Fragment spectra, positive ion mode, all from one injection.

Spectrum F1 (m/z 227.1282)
111.044 (100%) [C6H7O2+] 163.112 (66%) [C11H15O+] 181.122 (64%) [C11H17O2+] 191.107 (42%) [C12H15O2+] 153.128 (39%) [C10H17O+] 111.081 (29%) [C7H11O+] 149.060 (28%) [C9H9O2+] 135.117 (28%) [C10H15+] 83.049 (25%) [C5H7O+] 121.101 (24%) 67.055 (23%) [C5H7+] 145.101 (23%) [C11H13+] 173.096 (17%) [C12H13O+] 184.100 (17%) 93.070 (17%) [C7H9+] 227.128 (15%) [precursor] 109.101 (15%) [C8H13+] 81.070 (14%) [C6H9+]
Interpretation: Likely formula C12H18O4 ([M+H]+, ion C12H19O4+). Retention time: 187 s.

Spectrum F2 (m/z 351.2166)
315.196 (100%) [C20H27O3+] 81.070 (41%) [C6H9+] 297.185 (31%) [C20H25O2+] 95.086 (23%) [C7H11+] 316.199 (23%) 299.201 (22%) 121.101 (21%) 109.101 (19%) [C8H13+] 133.101 (18%) [C10H13+] 107.086 (15%) [C8H11+] 213.164 (15%) [C16H21+] 159.117 (14%) [C12H15+] 93.070 (14%) [C7H9+] 135.117 (13%) [C10H15+] 215.180 (12%) [C16H23+] 227.107 (12%) 278.220 (12%) 147.117 (12%) [C11H15+]
Interpretation: Likely formula C20H30O5 ([M+H]+, ion C20H31O5+). Retention time: 188 s.

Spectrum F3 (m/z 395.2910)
359.270 (100%) [C22H35N2O2+] 72.081 (67%) [C4H10N+] 342.243 (42%) [C22H32NO2+] 81.070 (38%) [C6H9+] 107.086 (34%) [C8H11+] 271.170 (34%) 137.060 (33%) [C8H9O2+] 95.086 (32%) [C7H11+] 120.081 (31%) [C8H10N+] 121.101 (30%) 201.091 (30%) [C13H13O2+] 277.216 (29%) [C18H29O2+] 377.281 (26%) [C22H37N2O3+] 97.101 (26%) [C7H13+] 93.070 (26%) [C7H9+] 125.096 (26%) [C8H13O+] 70.066 (26%) [C4H8N+] 189.112 (25%) [C9H17O4+]
Interpretation: Likely formula C22H38N2O4 ([M+H]+, ion C22H39N2O4+). Retention time: 194 s.

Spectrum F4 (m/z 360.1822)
163.076 (100%) [C10H11O2+] 105.034 (39%) [C7H5O+] 164.079 (11%) 81.070 (7%) [C6H9+] 95.086 (5%) [C7H11+] 107.086 (4%) [C8H11+] 121.101 (4%) 93.070 (4%) 109.101 (4%) 69.070 (3%) 109.065 (3%) 123.117 (3%) 135.117 (3%) 67.055 (3%) 106.037 (3%) 97.065 (2%) 119.086 (2%) 123.081 (2%)
Interpretation: Likely formula C20H22O5 ([M+NH4]+, ion C20H26NO5+). Likely class: Benzene and substituted derivatives. Retention time: 194 s.
Candidates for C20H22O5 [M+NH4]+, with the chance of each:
  Di(propylene glycol) dibenzoate, CC(COCC(C)OC(=O)c1ccccc1)OC(=O)c1ccccc1 (0.30)
  2-(2-benzoyloxypropoxy)propyl benzoate, CC(COC(=O)c1ccccc1)OCC(C)OC(=O)c1ccccc1 (0.15)
  2-(1-benzoyloxypropan-2-yloxy)propyl benzoate, CC(COC(=O)c1ccccc1)OC(C)COC(=O)c1ccccc1 (0.06)
  3-(3-benzoyloxypropoxy)propyl benzoate, O=C(OCCCOCCCOC(=O)c1ccccc1)c1ccccc1 (0.05)
  something else (0.44)

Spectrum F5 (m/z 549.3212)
255.211 (100%) [C19H27+] 253.195 (93%) [C19H25+] 126.022 (61%) [C2H8NO3S+] 196.028 (36%) [C5H10NO5S+] 70.066 (25%) [C4H8N+] 271.206 (24%) [C19H27O+] 256.214 (24%) 283.243 (21%) [C21H31+] 293.227 (17%) 335.238 (17%) 460.252 (16%) [C26H38NO4S+] 478.263 (16%) [C26H40NO5S+] 254.199 (16%) 86.097 (15%) [C5H12N+] 159.117 (13%) [C12H15+] 147.117 (12%) [C11H15+] 116.071 (10%) [C5H10NO2+] 145.101 (10%) [C11H13+]
Interpretation: Likely formula C26H45NO8S ([M+NH4]+, ion C26H49N2O8S+). Likely class: Steroids and steroid derivatives. Retention time: 197 s.

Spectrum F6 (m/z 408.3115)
277.217 (100%) [C18H29O2+] 373.274 (96%) [C24H37O3+] 195.138 (86%) [C12H19O2+] 355.264 (83%) [C24H35O2+] 293.211 (70%) [C18H29O3+] 275.201 (59%) [C18H27O2+] 81.070 (58%) [C6H9+] 159.117 (52%) [C12H15+] 107.086 (51%) [C8H11+] 121.101 (51%) 95.086 (47%) [C7H11+] 295.227 (47%) [C18H31O3+] 109.101 (43%) [C8H13+] 161.133 (41%) [C12H17+] 133.101 (41%) [C10H13+] 93.070 (39%) [C7H9+] 147.117 (38%) [C11H15+] 145.101 (36%) [C11H13+]
Interpretation: Ion formula C24H42NO4+; adduct and structure open. Retention time: 204 s.

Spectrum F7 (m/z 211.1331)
147.117 (100%) [C11H15+] 81.070 (56%) [C6H9+] 105.070 (36%) [C8H9+] 119.086 (34%) [C9H11+] 149.060 (31%) [C9H9O2+] 123.117 (28%) [C9H15+] 91.054 (26%) [C7H7+] 157.101 (25%) [C12H13+] 121.101 (23%) 165.128 (22%) [C11H17O+] 175.112 (20%) [C12H15O+] 105.034 (18%) [C7H5O+] 67.055 (17%) [C5H7+] 107.086 (14%) [C8H11+] 97.065 (13%) [C6H9O+] 148.120 (12%) 133.101 (11%) [C10H13+] 95.086 (10%) [C7H11+]
Interpretation: Ion formula C12H19O3+; adduct and structure open. Retention time: 210 s.

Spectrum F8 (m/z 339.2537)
95.086 (100%) [C7H11+] 81.070 (98%) [C6H9+] 180.102 (84%) 257.154 (83%) 109.101 (72%) [C8H13+] 107.086 (67%) [C8H11+] 121.101 (58%) 74.072 (55%) 123.117 (55%) [C9H15+] 69.070 (53%) [C5H9+] 93.070 (48%) [C7H9+] 119.086 (45%) [C9H11+] 303.233 (42%) [C20H31O2+] 135.117 (40%) [C10H15+] 133.101 (37%) [C10H13+] 321.221 (37%) 165.091 (37%) [C10H13O2+] 111.081 (37%) [C7H11O+]
Interpretation: Likely formula C20H34O4 ([M+H]+, ion C20H35O4+). Retention time: 214 s.

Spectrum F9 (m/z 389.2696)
371.259 (100%) [C24H35O3+] 149.024 (40%) 95.086 (31%) [C7H11+] 81.070 (29%) [C6H9+] 372.262 (28%) 353.248 (27%) [C24H33O2+] 159.117 (25%) [C12H15+] 121.101 (25%) 145.101 (24%) [C11H13+] 147.117 (22%) [C11H15+] 107.086 (22%) [C8H11+] 255.211 (21%) [C19H27+] 93.070 (20%) [C7H9+] 119.086 (19%) [C9H11+] 133.101 (18%) [C10H13+] 109.101 (17%) [C8H13+] 135.117 (17%) [C10H15+] 213.164 (16%) [C16H21+]
Interpretation: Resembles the [M+H-2H2O]+ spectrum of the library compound (CC1CCC2(CO)C(C(=O)O)=CCCC2C1(C)CCC(CO)CCO, m/z 319.2268); the precursor differs by +C4H6O. That gives C24H37O4+. Treat the relationship as a lead only. Retention time: 214 s.

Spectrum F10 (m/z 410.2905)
339.232 (100%) [C23H31O2+] 321.222 (81%) [C23H29O+] 375.253 (66%) [C23H35O4+] 357.243 (52%) [C23H33O3+] 257.154 (42%) 340.236 (28%) 322.225 (22%) 376.257 (21%) 155.107 (21%) [C9H15O2+] 173.117 (18%) [C9H17O3+] 231.138 (18%) 109.101 (17%) [C8H13+] 277.217 (17%) [C18H29O2+] 239.143 (17%) 393.263 (16%) [C23H37O5+] 95.086 (15%) [C7H11+] 213.128 (15%) [C15H17O+] 121.101 (14%)
Interpretation: Likely formula C23H36O5 ([M+NH4]+, ion C23H40NO5+). Likely class: Steroids and steroid derivatives. Retention time: 216 s.
Candidates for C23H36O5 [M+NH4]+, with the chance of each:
  CC(CC(=O)O)C1CCC2C3C(=O)CC4CC(O)CCC4(C)C3CC(O)C12C (0.25)
  CC12CCC(O)CC1CC(=O)C1C2CC(O)C2(C)C(CCCC(=O)O)CCC12 (0.07)
  CCCC1(C(O)CC=CC2C(O)CC(=O)C2CC=CCCCC(=O)O)CCC1 (0.06)
  CC(CCC(=O)O)C1CCC2C3C(O)CC4CC(O)CCC4(C)C3CC3OC312 (0.03)
  something else (0.59)

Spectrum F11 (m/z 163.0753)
105.034 (100%) [C7H5O+] 107.049 (70%) [C7H7O+] 135.081 (37%) [C9H11O+] 163.076 (28%) [precursor] 89.060 (25%) 57.070 (22%) 55.055 (11%) [C4H7+] 106.037 (7%) 107.070 (6%) 136.084 (4%) 108.053 (4%) 116.071 (4%) 101.096 (4%) 83.086 (4%) 95.049 (3%) 91.054 (2%)
Interpretation: Ion formula C10H11O2+; adduct and structure open. Retention time: 228 s.

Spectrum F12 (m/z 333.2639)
279.232 (100%) [C18H31O2+] 81.070 (62%) [C6H9+] 149.060 (62%) 95.086 (55%) [C7H11+] 67.055 (40%) [C5H7+] 109.101 (27%) [C8H13+] 85.101 (26%) [C6H13+] 150.063 (26%) 123.117 (22%) [C9H15+] 113.096 (21%) [C7H13O+] 280.236 (20%) 149.133 (19%) [C11H17+] 137.133 (18%) [C10H17+] 133.101 (15%) [C10H13+] 261.222 (14%) [C18H29O+] 121.101 (14%) 93.070 (12%) [C7H9+] 147.117 (11%) [C11H15+]
Interpretation: Likely formula C18H36O5 ([M+H]+, ion C18H37O5+). Likely class: Fatty Acyls. Retention time: 231 s.
Candidates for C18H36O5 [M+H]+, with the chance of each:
  CCCCCC(O)C(O)CC(O)CCCCCCCCC(=O)O (in silico) (0.05)
  9,10,13-trihydroxystearic acid, CCCCCC(O)CCC(O)C(O)CCCCCCCC(=O)O (0.04)
  9,12,13-trihydroxyoctadecanoic acid, CCCCCC(O)C(O)CCC(O)CCCCCCCC(=O)O (in silico) (0.03)
  something else (0.88)

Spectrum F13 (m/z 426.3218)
355.263 (100%) [C24H35O2+] 373.274 (40%) [C24H37O3+] 356.267 (28%) 374.277 (11%) 159.117 (7%) [C12H15+] 213.164 (6%) [C16H21+] 337.253 (6%) [C24H33O+] 81.070 (6%) [C6H9+] 107.086 (5%) [C8H11+] 95.086 (5%) [C7H11+] 145.101 (5%) [C11H13+] 109.101 (5%) 119.086 (5%) [C9H11+] 147.117 (5%) [C11H15+] 93.070 (5%) [C7H9+] 133.101 (5%) [C10H13+] 199.148 (5%) [C15H19+] 105.070 (5%) [C8H9+]
Interpretation: Neutral formula C24H40O5 ([M+NH4]+); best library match cholic acid, SMILES CC(CCC(=O)O)C1CCC2C3C(O)CC4CC(O)CCC4(C)C3CC(O)C12C. Retention time: 237 s.

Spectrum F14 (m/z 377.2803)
359.270 (100%) [C22H35N2O2+] 342.243 (58%) [C22H32NO2+] 72.081 (49%) [C4H10N+] 271.169 (42%) 201.091 (41%) [C13H13O2+] 81.070 (27%) [C6H9+] 93.070 (27%) [C7H9+] 95.086 (26%) [C7H11+] 360.273 (26%) 109.101 (25%) [C8H13+] 67.055 (25%) [C5H7+] 175.076 (25%) [C11H11O2+] 147.081 (23%) [C10H11O+] 70.066 (22%) [C4H8N+] 121.101 (22%) 151.076 (19%) [C9H11O2+] 107.086 (19%) [C8H11+] 69.070 (16%) [C5H9+]
Interpretation: Ion formula C22H37N2O3+; adduct and structure open. Retention time: 238 s.

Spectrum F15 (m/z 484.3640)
413.306 (100%) [C27H41O3+] 414.309 (37%) 431.316 (33%) [C27H43O4+] 75.027 (16%) 159.117 (15%) [C12H15+] 145.101 (14%) [C11H13+] 95.086 (13%) [C7H11+] 213.164 (12%) [C16H21+] 147.117 (11%) [C11H15+] 277.217 (11%) [C18H29O2+] 107.086 (11%) [C8H11+] 432.320 (10%) 81.070 (10%) [C6H9+] 121.101 (10%) 135.117 (10%) [C10H15+] 227.180 (10%) [C17H23+] 93.070 (9%) [C7H9+] 161.133 (9%) [C12H17+]
Interpretation: Likely formula C27H46O6 ([M+NH4]+, ion C27H50NO6+). Likely class: Steroids and steroid derivatives. Retention time: 249 s.
Candidates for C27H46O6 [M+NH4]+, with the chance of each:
  CC(CCC(O)C(C)C(=O)O)C1CCC2C3C(O)CC4CC(O)CCC4(C)C3CC(O)C12C (0.13)
  CC(CCCC(C)(O)C(=O)O)C1CCC2C3C(O)CC4CC(O)CCC4(C)C3CC(O)C12C (0.11)
  CC(CCC(O)C(C)C(=O)O)C1C(O)CC2C3C(O)CC4CC(O)CCC4(C)C3CCC21C (0.03)
  something else (0.73)

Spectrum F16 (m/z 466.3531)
395.295 (100%) [C27H39O2+] 413.306 (89%) [C27H41O3+] 396.298 (33%) 269.190 (29%) 253.195 (28%) [C19H25+] 211.148 (27%) [C16H19+] 95.086 (23%) [C7H11+] 414.309 (23%) 81.070 (22%) [C6H9+] 159.117 (20%) [C12H15+] 145.102 (19%) [C11H13+] 121.101 (15%) 109.101 (15%) [C8H13+] 271.206 (15%) 131.086 (14%) [C10H11+] 135.117 (14%) [C10H15+] 377.284 (14%) [C27H37O+] 107.086 (14%) [C8H11+]
Interpretation: Likely formula C27H44O5 ([M+NH4]+, ion C27H48NO5+). Likely class: Steroids and steroid derivatives. Retention time: 250 s.
Candidates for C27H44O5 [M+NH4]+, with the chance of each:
  CC(=CCCC(C)C1CCC2C3C(O)CC4CC(O)CCC4(C)C3CC(O)C12C)C(=O)O (0.16)
  C=CCC1C(O)C2C(CC(O)C3(C)C(C(C)CCC(=O)O)CCC23)C2(C)CCC(O)CC12 (0.07)
  something else (0.77)

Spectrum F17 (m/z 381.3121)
363.301 (100%) [C22H39N2O2+] 70.066 (91%) [C4H8N+] 381.312 (60%) [precursor] 72.081 (60%) [C4H10N+] 81.070 (42%) [C6H9+] 95.086 (28%) [C7H11+] 364.305 (27%) 334.274 (19%) [C21H36NO2+] 119.086 (18%) [C9H11+] 67.055 (18%) [C5H7+] 58.066 (17%) [C3H8N+] 93.070 (17%) [C7H9+] 109.102 (15%) [C8H13+] 88.076 (15%) [C4H10NO+] 126.092 (15%) [C7H12NO+] 69.070 (15%) [C5H9+] 345.290 (14%) [C22H37N2O+] 133.101 (14%) [C10H13+]
Interpretation: Likely formula C22H40N2O3 ([M+H]+, ion C22H41N2O3+). Retention time: 250 s.

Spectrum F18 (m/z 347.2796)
279.232 (100%) [C18H31O2+] 81.070 (76%) [C6H9+] 95.086 (71%) [C7H11+] 109.101 (51%) [C8H13+] 67.055 (39%) [C5H7+] 261.222 (34%) [C18H29O+] 121.101 (27%) 123.117 (26%) [C9H15+] 280.236 (24%) 135.117 (22%) [C10H15+] 147.117 (18%) [C11H15+] 107.086 (17%) [C8H11+] 243.211 (16%) [C18H27+] 93.070 (15%) [C7H9+] 137.133 (15%) [C10H17+] 69.070 (14%) [C5H9+] 161.133 (14%) [C12H17+] 133.101 (13%) [C10H13+]
Interpretation: Likely formula C19H38O5 ([M+H]+, ion C19H39O5+). Likely class: Fatty Acyls. Retention time: 253 s.
Candidates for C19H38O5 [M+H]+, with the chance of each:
  methyl 9,10,18-trihydroxyoctadecanoate, COC(=O)CCCCCCCC(O)C(O)CCCCCCCCO (0.04)
  9,18-dihydroxy-10-methoxyoctadecanoic acid, COC(CCCCCCCCO)C(O)CCCCCCCC(=O)O (0.04)
  10,18-dihydroxy-9-methoxyoctadecanoic acid, COC(CCCCCCCC(=O)O)C(O)CCCCCCCCO (0.04)
  something else (0.88)

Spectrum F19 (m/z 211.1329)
149.060 (100%) [C9H9O2+] 147.117 (66%) [C11H15+] 105.034 (46%) [C7H5O+] 81.070 (36%) [C6H9+] 119.086 (24%) [C9H11+] 105.070 (21%) [C8H9+] 123.117 (16%) [C9H15+] 157.101 (14%) [C12H13+] 175.112 (14%) [C12H15O+] 91.054 (12%) [C7H7+] 165.127 (12%) [C11H17O+] 67.055 (11%) [C5H7+] 107.086 (10%) [C8H11+] 121.101 (10%) 133.101 (9%) [C10H13+] 83.086 (8%) [C6H11+] 79.054 (8%) [C6H7+] 95.085 (8%) [C7H11+]
Interpretation: Ion formula C12H19O3+; adduct and structure open. Retention time: 256 s.

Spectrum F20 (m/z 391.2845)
149.024 (100%) [C8H5O3+] 355.263 (31%) [C24H35O2+] 71.086 (15%) [C5H11+] 107.086 (10%) [C8H11+] 81.070 (10%) [C6H9+] 57.070 (10%) [C4H9+] 95.086 (10%) [C7H11+] 150.027 (9%) 167.034 (9%) [C8H7O4+] 121.101 (9%) 133.101 (9%) [C10H13+] 93.070 (9%) [C7H9+] 109.101 (8%) [C8H13+] 356.267 (7%) 135.117 (7%) [C10H15+] 67.055 (6%) [C5H7+] 119.086 (6%) [C9H11+] 356.295 (6%)
Interpretation: Ion formula C24H39O4+; adduct and structure open. Retention time: 257 s.

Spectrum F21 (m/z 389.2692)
371.258 (100%) [C24H35O3+] 93.070 (84%) [C7H9+] 135.117 (84%) [C10H15+] 121.101 (78%) 353.248 (78%) [C24H33O2+] 107.086 (66%) [C8H11+] 149.024 (65%) 291.232 (64%) 81.070 (60%) [C6H9+] 389.269 (59%) [precursor] 149.133 (59%) [C11H17+] 95.086 (58%) [C7H11+] 109.065 (49%) [C7H9O+] 97.065 (44%) [C6H9O+] 79.054 (41%) [C6H7+] 335.238 (40%) [C24H31O+] 133.101 (40%) [C10H13+] 147.117 (36%) [C11H15+]
Interpretation: Level 3: related to the [M+H-H2O]+ ion of Deoxycholic acid, CC(CCC(=O)O)C1CCC2C3CCC4CC(O)CCC4(C)C3CC(O)C12C, with +O -H2 (+13.9793 Da). Ion formula C24H37O4+. The link is tentative. Retention time: 262 s.

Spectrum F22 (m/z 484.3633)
431.316 (100%) [C27H43O4+] 339.269 (86%) [C24H35O+] 321.258 (63%) [C24H33+] 432.319 (27%) 95.086 (26%) [C7H11+] 126.022 (25%) 81.070 (25%) [C6H9+] 340.272 (23%) 121.101 (21%) 135.117 (18%) [C10H15+] 107.086 (17%) [C8H11+] 322.262 (17%) 109.101 (16%) [C8H13+] 151.076 (13%) [C9H11O2+] 161.132 (13%) [C12H17+] 67.055 (13%) [C5H7+] 159.117 (12%) [C12H15+] 133.101 (12%) [C10H13+]
Interpretation: Likely formula C27H46O6 ([M+NH4]+, ion C27H50NO6+). Likely class: Steroids and steroid derivatives. Retention time: 269 s.
Candidates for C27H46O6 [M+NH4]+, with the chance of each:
  CC(CCC(=O)OCC(O)CO)C1CCC2C3CCC4CC(O)CCC4(C)C3CC(O)C12C (in silico) (0.08)
  CC(CCC(=O)OCC(O)CO)C1CCC2C3C(O)CC4CC(O)CCC4(C)C3CCC12C (in silico) (0.03)
  something else (0.89)

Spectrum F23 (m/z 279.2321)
95.086 (100%) [C7H11+] 81.070 (87%) [C6H9+] 109.101 (48%) [C8H13+] 279.232 (48%) [precursor] 67.055 (43%) [C5H7+] 121.101 (33%) 135.117 (25%) [C10H15+] 123.117 (24%) [C9H15+] 69.070 (22%) [C5H9+] 93.070 (22%) [C7H9+] 107.086 (21%) [C8H11+] 261.222 (21%) [C18H29O+] 133.101 (17%) [C10H13+] 83.086 (17%) [C6H11+] 147.117 (16%) [C11H15+] 149.024 (16%) 161.133 (15%) [C12H17+] 79.055 (15%) [C6H7+]
Interpretation: Ion formula C18H31O2+; adduct and structure open. Likely class: Fatty Acyls. Retention time: 281 s.

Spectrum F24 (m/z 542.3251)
184.074 (100%) [C5H15NO4P+] 104.107 (92%) [C5H14NO+] 86.097 (24%) [C5H12N+] 142.939 (9%) 125.000 (8%) [C2H6O4P+] 185.077 (6%) 89.060 (6%) 148.004 (5%) 60.081 (5%) [C3H10N+] 105.110 (5%) 165.091 (4%) [C10H13O2+] 109.101 (4%) [C8H13+] 59.050 (4%) 149.096 (4%) 81.070 (3%) 121.101 (3%) 133.086 (3%) 107.086 (3%)
Interpretation: [M+H]+ of LPC 20:5, C28H48NO7P (rule-based lipid annotation). Retention time: 283 s.

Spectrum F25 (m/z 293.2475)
81.070 (100%) [C6H9+] 95.086 (97%) [C7H11+] 67.055 (68%) [C5H7+] 109.101 (50%) [C8H13+] 121.101 (25%) 253.228 (24%) 123.117 (24%) [C9H15+] 69.070 (22%) [C5H9+] 135.117 (21%) [C10H15+] 93.070 (21%) [C7H9+] 277.216 (20%) [C18H29O2+] 83.086 (18%) [C6H11+] 79.054 (17%) [C6H7+] 107.086 (17%) [C8H11+] 133.101 (16%) [C10H13+] 149.133 (16%) [C11H17+] 151.112 (15%) [C10H15O+] 293.247 (13%) [precursor]
Interpretation: Ion formula C19H33O2+; adduct and structure open. Likely class: Fatty Acyls. Retention time: 286 s.

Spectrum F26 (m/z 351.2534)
81.070 (100%) [C6H9+] 121.101 (77%) 95.086 (77%) [C7H11+] 93.070 (75%) [C7H9+] 135.117 (68%) [C10H15+] 107.086 (61%) [C8H11+] 259.206 (57%) [C18H27O+] 147.117 (55%) [C11H15+] 67.055 (55%) [C5H7+] 133.101 (53%) [C10H13+] 261.222 (50%) [C18H29O+] 351.253 (49%) [precursor] 79.055 (44%) [C6H7+] 149.133 (41%) [C11H17+] 119.086 (40%) [C9H11+] 161.133 (38%) [C12H17+] 145.101 (36%) [C11H13+] 109.101 (36%) [C8H13+]
Interpretation: Ion formula C21H35O4+; adduct and structure open. Retention time: 294 s.

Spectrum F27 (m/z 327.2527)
81.070 (100%) [C6H9+] 277.216 (94%) [C18H29O2+] 95.086 (92%) [C7H11+] 121.101 (92%) 135.117 (86%) [C10H15+] 67.055 (80%) [C5H7+] 137.060 (78%) [C8H9O2+] 277.180 (74%) 125.096 (67%) [C8H13O+] 107.086 (58%) [C8H11+] 93.070 (56%) [C7H9+] 295.227 (56%) [C18H31O3+] 83.086 (53%) [C6H11+] 97.101 (52%) [C7H13+] 109.101 (51%) [C8H13+] 69.070 (50%) [C5H9+] 111.081 (46%) [C7H11O+] 133.101 (44%) [C10H13+]
Interpretation: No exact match. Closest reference: FA 18:1;O methyl ester ([M+H-H2O]+ 295.2632), shifted by +31.9898 (+O2). Ion formula C19H35O4+. The formula is firmer than the structure. Retention time: 297 s.

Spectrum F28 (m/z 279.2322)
219.175 (100%) [C15H23O+] 220.178 (16%) 95.086 (16%) [C7H11+] 81.070 (14%) [C6H9+] 163.112 (9%) [C11H15O+] 67.055 (9%) [C5H7+] 109.101 (4%) [C8H13+] 279.232 (4%) [precursor] 57.070 (4%) [C4H9+] 123.117 (4%) 73.040 (4%) 149.024 (3%) 137.133 (3%) 93.070 (2%) 135.117 (2%)
Interpretation: Ion formula C18H31O2+; adduct and structure open. Retention time: 302 s.

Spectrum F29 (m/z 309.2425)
95.086 (100%) [C7H11+] 93.070 (82%) [C7H9+] 81.070 (76%) [C6H9+] 121.101 (71%) 112.076 (70%) 107.086 (64%) [C8H11+] 135.117 (63%) [C10H15+] 277.216 (63%) [C18H29O2+] 71.086 (60%) [C5H11+] 109.101 (55%) [C8H13+] 69.070 (54%) [C5H9+] 67.055 (52%) [C5H7+] 83.086 (51%) [C6H11+] 133.101 (45%) [C10H13+] 97.101 (41%) [C7H13+] 55.055 (41%) [C4H7+] 147.117 (40%) [C11H15+] 149.133 (39%) [C11H17+]
Interpretation: Ion formula C19H33O3+; adduct and structure open. Retention time: 307 s.

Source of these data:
Organism or sample type: Mus musculus
Mass spectrometer: Q Exactive
Material: feces
Method: C18 positive mode DDA Q Exactive
Dataset: Maternal Infant Mouse Antibiotics
Repository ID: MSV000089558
